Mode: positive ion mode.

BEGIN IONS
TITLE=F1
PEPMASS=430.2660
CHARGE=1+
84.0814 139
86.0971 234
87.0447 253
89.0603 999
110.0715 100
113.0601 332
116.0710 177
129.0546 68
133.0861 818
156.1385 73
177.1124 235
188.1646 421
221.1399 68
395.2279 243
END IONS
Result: Composition C18H40NO10+; not identified further. (p = 0.97). Elutes at 3.9 min.
Peak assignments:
- 87.0447 = C4H7O2+
- 89.0603 = C4H9O2+
- 113.0601 = C6H9O2+
- 129.0546 = C6H9O3+
- 133.0861 = C6H13O3+
- 156.1385 = C9H18NO+
- 177.1124 = C8H17O4+
- 188.1646 = C10H22NO2+
- 221.1399 = C10H21O5+
- 395.2279 = C18H35O9+ loss of H2O + NH3

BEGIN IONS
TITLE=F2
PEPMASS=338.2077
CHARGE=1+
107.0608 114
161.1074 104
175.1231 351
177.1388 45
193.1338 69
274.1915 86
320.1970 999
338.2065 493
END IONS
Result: Ion C17H28N3O4+, likely [M+H]+ of C17H27N3O4; structure open. Likely class: Carboxylic acids and derivatives. (p = 0.86). Elutes at 3.9 min.
Peak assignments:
- 107.0608 = C6H7N2+
- 161.1074 = C10H13N2+ loss of C7H15NO4
- 175.1231 = C11H15N2+ loss of C6H13NO4
- 177.1388 = C11H17N2+ loss of C6H11NO4
- 193.1338 = C11H17N2O+ loss of C6H11NO3
- 274.1915 = C16H24N3O+ loss of CH2O2 + H2O
- 320.1970 = C17H26N3O3+ loss of H2O
- 338.2065 = C17H28N3O4+ (precursor)

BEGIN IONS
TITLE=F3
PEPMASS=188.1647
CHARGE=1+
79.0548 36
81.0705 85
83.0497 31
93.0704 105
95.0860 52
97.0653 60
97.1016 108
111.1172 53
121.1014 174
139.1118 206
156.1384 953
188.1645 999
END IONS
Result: Composition C10H22NO2+; not identified further. (p = 1.00). Elutes at 3.9 min.
Peak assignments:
- 81.0705 = C6H9+ loss of C4H13NO2
- 93.0704 = C7H9+ loss of C3H13NO2
- 95.0860 = C7H11+ loss of C3H11NO2
- 97.0653 = C6H9O+ loss of C4H13NO
- 97.1016 = C7H13+ loss of C3H9NO2
- 111.1172 = C8H15+ loss of C2H7NO2
- 121.1014 = C9H13+ loss of CH9NO2
- 139.1118 = C9H15O+ loss of CH7NO
- 156.1384 = C9H18NO+ loss of CH4O
- 188.1645 = C10H22NO2+ (precursor)

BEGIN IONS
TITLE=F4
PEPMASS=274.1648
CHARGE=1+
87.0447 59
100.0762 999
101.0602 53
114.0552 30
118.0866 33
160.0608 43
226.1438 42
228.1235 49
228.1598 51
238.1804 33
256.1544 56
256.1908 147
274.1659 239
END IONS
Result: Ion C13H24NO5+, likely [M+H]+ of C13H23NO5; structure open. (p = 0.92). Elutes at 3.9 min.
Peak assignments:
- 87.0447 = C4H7O2+ loss of C9H17NO3
- 100.0762 = C5H10NO+ loss of C8H14O4
- 101.0602 = C5H9O2+ loss of C8H15NO3
- 160.0608 = C6H10NO4+ loss of C7H14O
- 226.1438 = C12H20NO3+ loss of CH4O2
- 228.1235 = C11H18NO4+ loss of C2H6O
- 228.1598 = C12H22NO3+ loss of CH2O2
- 256.1544 = C13H22NO4+ loss of H2O
- 274.1659 = C13H24NO5+ (precursor)

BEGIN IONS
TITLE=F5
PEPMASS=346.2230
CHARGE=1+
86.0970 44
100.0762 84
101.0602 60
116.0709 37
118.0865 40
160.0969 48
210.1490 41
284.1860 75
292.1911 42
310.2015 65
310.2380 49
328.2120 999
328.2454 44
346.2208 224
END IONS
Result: Ion C17H32NO6+, likely [M+H]+ of C17H31NO6; structure open. (p = 0.84). Elutes at 3.9 min.
Peak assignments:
- 86.0970 = C5H12N+
- 100.0762 = C5H10NO+
- 101.0602 = C5H9O2+
- 160.0969 = C7H14NO3+ loss of C10H18O3
- 210.1490 = C12H20NO2+ loss of C5H12O4
- 284.1860 = C15H26NO4+ loss of C2H6O2
- 292.1911 = C17H26NO3+ loss of 3 H2O
- 310.2015 = C17H28NO4+ loss of 2 H2O
- 328.2120 = C17H30NO5+ loss of H2O
- 346.2208 = C17H32NO6+ (precursor)

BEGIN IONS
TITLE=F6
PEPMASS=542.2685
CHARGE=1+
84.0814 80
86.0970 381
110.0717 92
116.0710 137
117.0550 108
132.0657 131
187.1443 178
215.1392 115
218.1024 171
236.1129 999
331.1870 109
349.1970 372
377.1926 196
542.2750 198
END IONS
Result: Ion C25H40N3O10+, likely [M+H]+ of C25H39N3O10; structure open. Likely class: Carboxylic acids and derivatives. (p = 0.97). Elutes at 3.9 min.
Peak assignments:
- 84.0814 = C5H10N+
- 86.0970 = C5H12N+
- 110.0717 = C5H8N3+
- 116.0710 = C5H10NO2+
- 117.0550 = C5H9O3+
- 132.0657 = C5H10NO3+
- 187.1443 = C9H19N2O2+
- 215.1392 = C10H19N2O3+
- 218.1024 = C9H16NO5+
- 236.1129 = C9H18NO6+
- 331.1870 = C15H27N2O6+
- 349.1970 = C15H29N2O7+ loss of C10H11NO3
- 377.1926 = C16H29N2O8+ loss of C9H11NO2
- 542.2750 = C25H40N3O10+ (precursor)
Structure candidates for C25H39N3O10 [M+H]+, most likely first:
- CCC(C)C(NC(=O)C(NCC(=O)C(O)C(O)C(O)CO)C(C)O)C(=O)NC(Cc1ccccc1)C(=O)O (in silico) (8%)
- CC(C)CC(NC(=O)C(NCC(=O)C(O)C(O)C(O)CO)C(C)O)C(=O)NC(Cc1ccccc1)C(=O)O (in silico) (7%)
- none of these (85%)

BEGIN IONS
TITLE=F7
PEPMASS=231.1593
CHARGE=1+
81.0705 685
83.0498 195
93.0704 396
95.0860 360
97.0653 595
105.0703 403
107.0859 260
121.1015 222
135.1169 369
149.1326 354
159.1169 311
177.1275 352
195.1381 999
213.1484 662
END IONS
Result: Ion C12H23O4+, likely [M+H]+ of C12H22O4; structure open. (p = 0.84). Elutes at 3.9 min.
Peak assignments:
- 81.0705 = C6H9+ loss of C6H14O4
- 83.0498 = C5H7O+ loss of C7H16O3
- 93.0704 = C7H9+ loss of C5H14O4
- 95.0860 = C7H11+ loss of C5H12O4
- 97.0653 = C6H9O+ loss of C6H14O3
- 105.0703 = C8H9+ loss of C4H14O4
- 107.0859 = C8H11+ loss of C4H12O4
- 121.1015 = C9H13+ loss of C3H10O4
- 135.1169 = C10H15+ loss of C2H8O4
- 149.1326 = C11H17+ loss of CH6O4
- 159.1169 = C12H15+ loss of H8O4
- 177.1275 = C12H17O+ loss of 3 H2O
- 195.1381 = C12H19O2+ loss of 2 H2O
- 213.1484 = C12H21O3+ loss of H2O
Structure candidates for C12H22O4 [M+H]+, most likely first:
- Dodecanedioic acid, O=C(O)CCCCCCCCCCC(=O)O (26%)
- none of these (74%)

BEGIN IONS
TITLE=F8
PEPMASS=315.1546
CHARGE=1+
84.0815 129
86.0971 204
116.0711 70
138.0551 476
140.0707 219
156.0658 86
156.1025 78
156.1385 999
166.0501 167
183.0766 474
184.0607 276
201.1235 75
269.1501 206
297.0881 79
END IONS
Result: Ion C14H23N2O6+, likely [M+H]+ of C14H22N2O6; structure open. Likely class: Carboxylic acids and derivatives. (p = 0.92). Elutes at 3.9 min.
Peak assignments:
- 84.0815 = C5H10N+
- 86.0971 = C5H12N+
- 116.0711 = C5H10NO2+ loss of C9H13NO4
- 138.0551 = C7H8NO2+ loss of C7H15NO4
- 140.0707 = C7H10NO2+ loss of C7H13NO4
- 156.0658 = C7H10NO3+ loss of C7H13NO3
- 156.1025 = C8H14NO2+ loss of C6H9NO4
- 156.1385 = C9H18NO+ loss of C5H5NO5
- 166.0501 = C8H8NO3+ loss of C6H15NO3
- 183.0766 = C8H11N2O3+ loss of C6H12O3
- 184.0607 = C8H10NO4+ loss of C6H13NO2
- 201.1235 = C9H17N2O3+ loss of C5H6O3
- 269.1501 = C13H21N2O4+ loss of CH2O2

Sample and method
Species: Mus musculus
Acquired on: Q Exactive
Preparation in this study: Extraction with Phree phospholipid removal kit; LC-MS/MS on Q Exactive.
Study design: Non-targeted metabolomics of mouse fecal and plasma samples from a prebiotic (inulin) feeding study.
Material: feces
Extract: Phree phospholipid removal kit
Treatment: inulin prebiotic
Study: Plasma and Fecal Samples
